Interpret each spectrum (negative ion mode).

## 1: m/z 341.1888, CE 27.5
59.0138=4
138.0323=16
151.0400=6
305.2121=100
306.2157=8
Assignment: C19H30ClO3-; most likely C19H30O3 as [M+Cl]-. No structure assigned. Class: Phenols. Estimated probability 0.98.
Ranked candidates for C19H30O3 [M+Cl]-: CCCCC=CCCCCCCCc1cc(O)cc(O)c1O (in silico) 13% | CCCCC=CCCCCCCCc1cc(O)c(O)c(O)c1 (in silico) 7% | 2-[(Z)-dodec-5-enyl]-6-methoxybenzene-1,4-diol, CCCCCCC=CCCCCc1cc(O)cc(OC)c1O 4% | other 76%
Peaks: 305.2121 C19H29O3- (HCl lost) | 151.0400 C8H7O3- | 138.0323 C7H6O3-•

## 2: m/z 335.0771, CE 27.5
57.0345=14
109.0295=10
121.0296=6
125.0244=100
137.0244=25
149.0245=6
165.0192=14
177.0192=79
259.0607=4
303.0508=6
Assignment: C16H15O8-; most likely C16H16O8 as [M-H]-. No structure assigned. Estimated probability 0.99.
Peaks: 303.0508 C15H11O7- (CH4O lost) | 177.0192 C9H5O4- | 165.0192 C8H5O4- | 149.0245 C8H5O3- | 137.0244 C7H5O3- | 125.0244 C6H5O3- | 121.0296 C7H5O2- | 109.0295 C6H5O2- | 57.0345 C3H5O-

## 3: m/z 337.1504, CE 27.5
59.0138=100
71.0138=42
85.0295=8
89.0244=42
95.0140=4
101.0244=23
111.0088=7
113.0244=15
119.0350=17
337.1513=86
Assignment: C14H25O9-; most likely C14H26O9 as [M-H]-. No structure assigned. Estimated probability 0.97.
Peaks: 337.1513 precursor | 119.0350 C4H7O4- | 113.0244 C5H5O3- | 111.0088 C5H3O3- | 101.0244 C4H5O3- | 95.0140 C5H3O2- | 89.0244 C3H5O3- | 85.0295 C4H5O2- | 71.0138 C3H3O2- | 59.0138 C2H3O2-

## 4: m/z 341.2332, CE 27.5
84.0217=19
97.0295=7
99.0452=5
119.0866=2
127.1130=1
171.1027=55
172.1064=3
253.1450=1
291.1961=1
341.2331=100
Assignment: C19H33O5-; most likely C19H34O5 as [M-H]-. No structure assigned. Class: Fatty Acyls. Estimated probability 0.99.
Peaks: 341.2331 precursor | 171.1027 C9H15O3- | 119.0866 C9H11- | 99.0452 C5H7O2- | 97.0295 C5H5O2-

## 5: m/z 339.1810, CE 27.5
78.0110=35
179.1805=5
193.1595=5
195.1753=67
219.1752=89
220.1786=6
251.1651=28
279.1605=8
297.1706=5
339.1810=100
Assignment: C18H27O6-; most likely C18H28O6 as [M-H]-. No structure assigned. Estimated probability 0.86.
Peaks: 339.1810 precursor | 297.1706 C16H25O5- (C2H2O lost) | 279.1605 C16H23O4- (C2H4O2 lost) | 251.1651 C15H23O3- (C3H4O3 lost) | 219.1752 C15H23O- | 195.1753 C13H23O- | 193.1595 C13H21O- | 179.1805 C13H23-

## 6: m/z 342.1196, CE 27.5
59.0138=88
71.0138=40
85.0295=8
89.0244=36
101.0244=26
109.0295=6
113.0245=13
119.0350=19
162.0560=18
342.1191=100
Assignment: C15H20NO8-; most likely C15H21NO8 as [M-H]-. No structure assigned. Estimated probability 0.96.
Peaks: 342.1191 precursor | 162.0560 C9H8NO2- | 119.0350 C4H7O4- | 113.0245 C5H5O3- | 109.0295 C6H5O2- | 101.0244 C4H5O3- | 89.0244 C3H5O3- | 85.0295 C4H5O2- | 71.0138 C3H3O2- | 59.0138 C2H3O2-

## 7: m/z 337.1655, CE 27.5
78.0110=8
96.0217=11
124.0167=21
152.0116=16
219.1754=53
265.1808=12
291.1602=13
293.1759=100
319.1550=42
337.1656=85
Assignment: The ion is C18H25O6-. Estimated probability 1.00.
Peaks: 337.1656 precursor | 319.1550 C18H23O5- (H2O lost) | 293.1759 C17H25O4- (CO2 lost) | 291.1602 C17H23O4- (CH2O2 lost) | 265.1808 C16H25O3- (C2O3 lost) | 219.1754 C15H23O- | 152.0116 C7H4O4-• | 124.0167 C6H4O3-• | 96.0217 C5H4O2-•

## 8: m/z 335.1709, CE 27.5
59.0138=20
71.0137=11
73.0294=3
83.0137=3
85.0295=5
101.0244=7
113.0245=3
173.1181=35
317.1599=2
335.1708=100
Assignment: C15H27O8-; most likely C15H28O8 as [M-H]-. No structure assigned. Estimated probability 0.99.
Ranked candidates for C15H28O8 [M-H]-: O=C(O)CCCCCCCCOC1OC(CO)C(O)C(O)C1O (in silico) 16% | other 84%
Peaks: 335.1708 precursor | 317.1599 C15H25O7- (H2O lost) | 173.1181 C9H17O3- | 113.0245 C5H5O3- | 101.0244 C4H5O3- | 85.0295 C4H5O2- | 83.0137 C4H3O2- | 73.0294 C3H5O2- | 71.0137 C3H3O2- | 59.0138 C2H3O2-

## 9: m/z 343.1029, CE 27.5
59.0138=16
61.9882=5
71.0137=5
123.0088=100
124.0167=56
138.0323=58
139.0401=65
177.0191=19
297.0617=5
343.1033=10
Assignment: C15H19O9-; most likely C15H20O9 as [M-H]-. No structure assigned. Class: Organooxygen compounds. Estimated probability 0.98.
Ranked candidates for C15H20O9 [M-H]-: COc1cc(OC2OC(COC(C)=O)C(O)C(O)C2O)ccc1O (in silico) 8% | COc1cc(O)ccc1OC1OC(COC(C)=O)C(O)C(O)C1O (in silico) 5% | COc1cc(OC2OC(CO)C(O)C(O)C2OC(C)=O)ccc1O (in silico) 3% | other 84%
Peaks: 343.1033 precursor | 297.0617 C13H13O8- (C2H6O lost) | 177.0191 C9H5O4- | 139.0401 C7H7O3- | 138.0323 C7H6O3-• | 124.0167 C6H4O3-• | 71.0137 C3H3O2- | 59.0138 C2H3O2-

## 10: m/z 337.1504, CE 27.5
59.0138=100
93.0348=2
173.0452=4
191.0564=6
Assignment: The ion is C14H25O9-. Estimated probability 0.99.
Peaks: 191.0564 C7H11O6- | 59.0138 C2H3O2-

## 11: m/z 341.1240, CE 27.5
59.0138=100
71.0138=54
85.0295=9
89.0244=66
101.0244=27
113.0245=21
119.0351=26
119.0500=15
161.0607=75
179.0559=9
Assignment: C16H21O8-; most likely C16H22O8 as [M-H]-. No structure assigned. Class: Organooxygen compounds. Estimated probability 0.94.
Peaks: 179.0559 C6H11O6- | 161.0607 C10H9O2- | 119.0500 C8H7O- | 119.0351 C4H7O4- | 113.0245 C5H5O3- | 101.0244 C4H5O3- | 89.0244 C3H5O3- | 85.0295 C4H5O2- | 71.0138 C3H3O2- | 59.0138 C2H3O2-

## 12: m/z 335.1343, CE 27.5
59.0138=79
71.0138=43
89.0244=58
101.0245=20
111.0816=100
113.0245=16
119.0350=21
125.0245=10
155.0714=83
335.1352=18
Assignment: C14H23O9-; most likely C14H24O9 as [M-H]-. No structure assigned. Estimated probability 0.94.
Peaks: 335.1352 precursor | 155.0714 C8H11O3- | 125.0245 C6H5O3- | 119.0350 C4H7O4- | 113.0245 C5H5O3- | 111.0816 C7H11O- | 101.0245 C4H5O3- | 89.0244 C3H5O3- | 71.0138 C3H3O2- | 59.0138 C2H3O2-

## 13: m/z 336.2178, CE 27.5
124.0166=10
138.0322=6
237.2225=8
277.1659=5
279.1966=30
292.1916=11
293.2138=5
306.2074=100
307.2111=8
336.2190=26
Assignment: Best ion formula, uncertain: C19H30NO4-. Estimated probability 0.84.
Peaks: 336.2190 precursor | 306.2074 C18H28NO3- (CH2O lost) | 292.1916 C17H26NO3- (C2H4O lost) | 279.1966 C17H27O3- (C2H3NO lost) | 237.2225 C16H29O- (C3HNO3 lost)

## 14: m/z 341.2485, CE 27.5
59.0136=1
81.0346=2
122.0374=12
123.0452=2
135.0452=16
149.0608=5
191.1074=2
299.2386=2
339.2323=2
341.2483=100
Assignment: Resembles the [M-H]- spectrum of 5-(8,11,14-pentadecatrienyl)resorcinol (C=CCC=CCC=CCCCCCCCc1cc(O)cc(O)c1, m/z 313.2173); the precursor differs by +C2H4. Likely C23H34O2, observed as [M-H]-. Most simply C2H4 more (chain two carbons longer, or two methyls), position undetermined.
Peaks: 341.2483 precursor | 299.2386 C21H31O- (C2H2O lost) | 191.1074 C12H15O2- | 149.0608 C9H9O2- | 135.0452 C8H7O2- | 123.0452 C7H7O2- | 122.0374 C7H6O2-• | 81.0346 C5H5O-

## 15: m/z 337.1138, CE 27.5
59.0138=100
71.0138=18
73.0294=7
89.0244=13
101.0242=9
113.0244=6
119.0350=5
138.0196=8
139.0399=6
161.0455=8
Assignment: The ion is C13H21O10-. Estimated probability 0.97.
Peaks: 161.0455 C6H9O5- | 139.0399 C7H7O3- | 119.0350 C4H7O4- | 113.0244 C5H5O3- | 101.0242 C4H5O3- | 89.0244 C3H5O3- | 73.0294 C3H5O2- | 71.0138 C3H3O2- | 59.0138 C2H3O2-

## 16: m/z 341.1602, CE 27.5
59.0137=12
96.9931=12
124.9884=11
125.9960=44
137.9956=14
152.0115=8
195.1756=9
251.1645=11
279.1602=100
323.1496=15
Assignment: C17H25O7-; most likely C17H26O7 as [M-H]-. No structure assigned. Estimated probability 0.95.
Peaks: 323.1496 C17H23O6- (H2O lost) | 279.1602 C16H23O4- (CH2O3 lost) | 251.1645 C15H23O3- (C2H2O4 lost) | 195.1756 C13H23O- | 96.9931 C4HO3- | 59.0137 C2H3O2-

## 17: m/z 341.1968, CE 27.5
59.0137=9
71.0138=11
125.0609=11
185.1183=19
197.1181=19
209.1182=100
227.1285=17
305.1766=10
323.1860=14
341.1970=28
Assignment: C18H29O6-; most likely C18H30O6 as [M-H]-. No structure assigned. Estimated probability 0.99.
Peaks: 341.1970 precursor | 323.1860 C18H27O5- (H2O lost) | 305.1766 C18H25O4- (2 H2O lost) | 227.1285 C12H19O4- | 209.1182 C12H17O3- | 197.1181 C11H17O3- | 185.1183 C10H17O3- | 125.0609 C7H9O2- | 71.0138 C3H3O2- | 59.0137 C2H3O2-

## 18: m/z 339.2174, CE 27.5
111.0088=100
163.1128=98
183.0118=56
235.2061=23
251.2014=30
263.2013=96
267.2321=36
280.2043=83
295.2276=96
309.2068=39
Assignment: The ion is C19H31O5-. Estimated probability 1.00.
Peaks: 309.2068 C18H29O4- (CH2O lost) | 295.2276 C18H31O3- (CO2 lost) | 280.2043 C17H28O3-• | 267.2321 C17H31O2- (C2O3 lost) | 263.2013 C17H27O2- (C2H4O3 lost) | 251.2014 C16H27O2- (C3H4O3 lost) | 235.2061 C16H27O- | 163.1128 C11H15O- | 111.0088 C5H3O3-

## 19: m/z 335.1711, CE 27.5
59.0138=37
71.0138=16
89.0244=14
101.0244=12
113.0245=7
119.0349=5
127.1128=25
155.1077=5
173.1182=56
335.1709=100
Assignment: The ion is C15H27O8-. Estimated probability 1.00.
Peaks: 335.1709 precursor | 173.1182 C9H17O3- | 155.1077 C9H15O2- | 127.1128 C8H15O- | 119.0349 C4H7O4- | 113.0245 C5H5O3- | 101.0244 C4H5O3- | 89.0244 C3H5O3- | 71.0138 C3H3O2- | 59.0138 C2H3O2-

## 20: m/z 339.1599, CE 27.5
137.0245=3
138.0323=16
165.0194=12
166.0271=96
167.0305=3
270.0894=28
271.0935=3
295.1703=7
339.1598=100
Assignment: C21H23O4-; most likely C21H24O4 as [M-H]-. No structure assigned. Estimated probability 0.98.
Ranked candidates for C21H24O4 [M-H]-: 2'-Hydroxy-6'-methoxy-4'-prenyloxydihydrochalcone, COc1cc(OCC=C(C)C)cc(O)c1C(=O)CCc1ccccc1 30% | CC(C)=CCOc1cc(O)c(C(=O)CCc2ccccc2)c(O)c1C (in silico) 7% | other 63%
Peaks: 339.1598 precursor | 295.1703 C20H23O2- (CO2 lost) | 270.0894 C16H14O4-• | 166.0271 C8H6O4-• | 165.0194 C8H5O4- | 138.0323 C7H6O3-•

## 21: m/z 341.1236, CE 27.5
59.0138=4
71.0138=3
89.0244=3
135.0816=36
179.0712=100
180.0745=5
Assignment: C16H21O8-; most likely C16H22O8 as [M-H]-. No structure assigned. Estimated probability 0.99.
Peaks: 179.0712 C10H11O3- | 135.0816 C9H11O-

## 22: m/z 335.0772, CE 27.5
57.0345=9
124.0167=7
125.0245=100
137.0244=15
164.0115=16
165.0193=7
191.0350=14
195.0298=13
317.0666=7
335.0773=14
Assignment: C16H15O8-; most likely C16H16O8 as [M-H]-. No structure assigned. Estimated probability 0.96.
Peaks: 335.0773 precursor | 317.0666 C16H13O7- (H2O lost) | 195.0298 C9H7O5- | 191.0350 C10H7O4- | 165.0193 C8H5O4- | 137.0244 C7H5O3- | 125.0245 C6H5O3- | 57.0345 C3H5O-

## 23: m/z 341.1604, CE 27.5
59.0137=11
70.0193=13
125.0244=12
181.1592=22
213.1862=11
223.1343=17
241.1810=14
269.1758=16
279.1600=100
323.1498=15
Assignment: C17H25O7-; most likely C17H26O7 as [M-H]-. No structure assigned. Estimated probability 0.91.
Peaks: 323.1498 C17H23O6- (H2O lost) | 279.1600 C16H23O4- (CH2O3 lost) | 269.1758 C15H25O4- (C2O3 lost) | 241.1810 C14H25O3- (C3O4 lost) | 223.1343 C13H19O3- | 181.1592 C12H21O- | 125.0244 C6H5O3- | 59.0137 C2H3O2-

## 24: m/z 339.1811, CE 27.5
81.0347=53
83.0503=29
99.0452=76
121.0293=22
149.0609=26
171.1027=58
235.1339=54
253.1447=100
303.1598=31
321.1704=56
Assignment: The ion is C18H27O6-. Estimated probability 1.00.
Peaks: 321.1704 C18H25O5- (H2O lost) | 303.1598 C18H23O4- (2 H2O lost) | 253.1447 C14H21O4- (C4H6O2 lost) | 235.1339 C14H19O3- | 171.1027 C9H15O3- | 149.0609 C9H9O2- | 121.0293 C7H5O2- | 99.0452 C5H7O2- | 83.0503 C5H7O- | 81.0347 C5H5O-

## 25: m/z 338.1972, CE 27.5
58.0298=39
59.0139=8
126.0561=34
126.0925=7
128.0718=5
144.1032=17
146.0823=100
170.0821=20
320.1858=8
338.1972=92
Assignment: C18H28NO5-; most likely C18H29NO5 as [M-H]-. No structure assigned. Estimated probability 0.99.
Peaks: 338.1972 precursor | 320.1858 C18H26NO4- (H2O lost) | 170.0821 C8H12NO3- | 146.0823 C6H12NO3- | 144.1032 C7H14NO2- | 128.0718 C6H10NO2- | 126.0925 C7H12NO- | 126.0561 C6H8NO2- | 59.0139 C2H3O2- | 58.0298 C2H4NO-

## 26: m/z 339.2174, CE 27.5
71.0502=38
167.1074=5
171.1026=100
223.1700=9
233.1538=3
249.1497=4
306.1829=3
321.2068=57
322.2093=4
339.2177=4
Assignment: The ion is C19H31O5-. Class: Fatty Acyls. Estimated probability 1.00.
Peaks: 339.2177 precursor | 321.2068 C19H29O4- (H2O lost) | 223.1700 C14H23O2- | 171.1026 C9H15O3- | 167.1074 C10H15O2- | 71.0502 C4H7O-

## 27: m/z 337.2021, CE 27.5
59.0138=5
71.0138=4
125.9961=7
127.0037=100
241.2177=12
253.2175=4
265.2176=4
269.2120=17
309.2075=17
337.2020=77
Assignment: The ion is C19H29O5-. Estimated probability 0.90.
Peaks: 337.2020 precursor | 309.2075 C18H29O4- (CO lost) | 265.2176 C17H29O2- (C2O3 lost) | 127.0037 C5H3O4- | 59.0138 C2H3O2-

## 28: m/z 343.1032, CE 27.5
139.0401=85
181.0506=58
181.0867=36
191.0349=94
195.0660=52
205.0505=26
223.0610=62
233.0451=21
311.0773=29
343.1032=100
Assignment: C15H19O9-; most likely C15H20O9 as [M-H]-. No structure assigned. Estimated probability 1.00.
Peaks: 343.1032 precursor | 311.0773 C14H15O8- (CH4O lost) | 233.0451 C12H9O5- | 223.0610 C11H11O5- | 205.0505 C11H9O4- | 195.0660 C10H11O4- | 191.0349 C10H7O4- | 181.0867 C10H13O3- | 181.0506 C9H9O4- | 139.0401 C7H7O3-

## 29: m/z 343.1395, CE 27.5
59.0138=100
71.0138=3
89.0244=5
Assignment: C16H23O8-; most likely C16H24O8 as [M-H]-. No structure assigned. Estimated probability 0.91.
Peaks: 89.0244 C3H5O3- | 59.0138 C2H3O2-

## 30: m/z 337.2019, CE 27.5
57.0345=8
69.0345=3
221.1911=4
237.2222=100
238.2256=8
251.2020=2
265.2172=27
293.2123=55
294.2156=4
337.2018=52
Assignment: C19H29O5-; most likely C19H30O5 as [M-H]-. No structure assigned. Estimated probability 0.97.
Peaks: 337.2018 precursor | 293.2123 C18H29O3- (CO2 lost) | 265.2172 C17H29O2- (C2O3 lost) | 237.2222 C16H29O- (C3O4 lost) | 57.0345 C3H5O-

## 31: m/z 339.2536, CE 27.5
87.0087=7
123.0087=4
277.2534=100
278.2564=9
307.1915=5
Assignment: Best ion formula, uncertain: C20H35O4-. Estimated probability 0.87.
Peaks: 277.2534 C19H33O- (CH2O3 lost) | 87.0087 C3H3O3-

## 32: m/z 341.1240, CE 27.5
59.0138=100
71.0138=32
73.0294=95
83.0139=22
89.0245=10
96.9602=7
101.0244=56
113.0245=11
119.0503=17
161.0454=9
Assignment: Level 3: related to the [M-H]- ion of 2-[1-hydroxy-1-(4-methoxyphenyl)propan-2-yl]oxy-6-(hydroxymethyl)oxane-3,4,5-triol, COc1ccc(C(O)C(C)OC2OC(CO)C(O)C(O)C2O)cc1, with -H2 (-2.0157 Da). That gives C16H22O8 ([M-H]-). Treat the relationship as a lead only.
Peaks: 161.0454 C6H9O5- | 113.0245 C5H5O3- | 101.0244 C4H5O3- | 89.0245 C3H5O3- | 83.0139 C4H3O2- | 73.0294 C3H5O2- | 71.0138 C3H3O2- | 59.0138 C2H3O2-

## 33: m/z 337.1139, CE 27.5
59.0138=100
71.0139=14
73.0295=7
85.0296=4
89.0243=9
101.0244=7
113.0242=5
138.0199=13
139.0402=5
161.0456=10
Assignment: The ion is C13H21O10-. Estimated probability 0.97.
Peaks: 161.0456 C6H9O5- | 139.0402 C7H7O3- | 113.0242 C5H5O3- | 101.0244 C4H5O3- | 89.0243 C3H5O3- | 85.0296 C4H5O2- | 73.0295 C3H5O2- | 71.0139 C3H3O2- | 59.0138 C2H3O2-

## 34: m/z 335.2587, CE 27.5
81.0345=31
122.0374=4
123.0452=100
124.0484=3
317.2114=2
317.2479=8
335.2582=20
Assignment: C21H35O3-; most likely C21H36O3 as [M-H]-. No structure assigned. Estimated probability 0.83.
Ranked candidates for C21H36O3 [M-H]-: 5-[(2R)-2-hydroxypentadecyl]benzene-1,3-diol, CCCCCCCCCCCCCC(O)Cc1cc(O)cc(O)c1 20% | Loseolamycin A1, CC(C)(O)CCCCCCCCCCCCc1cc(O)cc(O)c1 6% | Loseolamycin A2, CC(O)CCCCCCCCCCCCCc1cc(O)cc(O)c1 3% | other 71%
Peaks: 335.2582 precursor | 317.2479 C21H33O2- (H2O lost) | 123.0452 C7H7O2- | 81.0345 C5H5O-

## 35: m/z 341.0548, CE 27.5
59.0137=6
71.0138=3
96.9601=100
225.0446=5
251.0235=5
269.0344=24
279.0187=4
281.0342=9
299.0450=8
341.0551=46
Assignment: C11H17O10S-; most likely C11H18O10S as [M-H]-. No structure assigned. Estimated probability 0.92.
Peaks: 341.0551 precursor | 299.0450 C9H15O9S- (C2H2O lost) | 281.0342 C9H13O8S- (C2H4O2 lost) | 279.0187 C9H11O8S- (C2H6O2 lost) | 269.0344 C8H13O8S- (C3H4O2 lost) | 251.0235 C8H11O7S- (C3H6O3 lost) | 225.0446 C7H13O6S- | 96.9601 HO4S- | 59.0137 C2H3O2-

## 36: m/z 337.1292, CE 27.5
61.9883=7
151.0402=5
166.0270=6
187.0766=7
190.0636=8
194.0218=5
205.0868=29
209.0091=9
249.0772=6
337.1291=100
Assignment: The ion is C17H21O7-. Estimated probability 1.00.
Peaks: 337.1291 precursor | 249.0772 C13H13O5- (C4H8O2 lost) | 209.0091 C9H5O6- | 205.0868 C12H13O3- | 194.0218 C9H6O5-• | 190.0636 C11H10O3-• | 187.0766 C12H11O2- | 166.0270 C8H6O4-• | 151.0402 C8H7O3-

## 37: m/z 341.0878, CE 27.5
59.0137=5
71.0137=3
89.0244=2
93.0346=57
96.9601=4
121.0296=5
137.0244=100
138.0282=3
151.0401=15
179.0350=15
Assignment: C15H17O9-; most likely C15H18O9 as [M-H]-. No structure assigned. Estimated probability 0.98.
Peaks: 179.0350 C9H7O4- | 151.0401 C8H7O3- | 137.0244 C7H5O3- | 121.0296 C7H5O2- | 93.0346 C6H5O- | 59.0137 C2H3O2-

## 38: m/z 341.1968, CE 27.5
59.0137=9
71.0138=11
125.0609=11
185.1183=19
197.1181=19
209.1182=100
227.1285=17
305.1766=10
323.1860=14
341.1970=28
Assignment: C18H29O6-; most likely C18H30O6 as [M-H]-. No structure assigned. Estimated probability 0.99.
Peaks: 341.1970 precursor | 323.1860 C18H27O5- (H2O lost) | 305.1766 C18H25O4- (2 H2O lost) | 227.1285 C12H19O4- | 209.1182 C12H17O3- | 197.1181 C11H17O3- | 185.1183 C10H17O3- | 125.0609 C7H9O2- | 71.0138 C3H3O2- | 59.0137 C2H3O2-

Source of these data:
Source given for the study: Ardisia japonica
Instrument: Q Exactive
Data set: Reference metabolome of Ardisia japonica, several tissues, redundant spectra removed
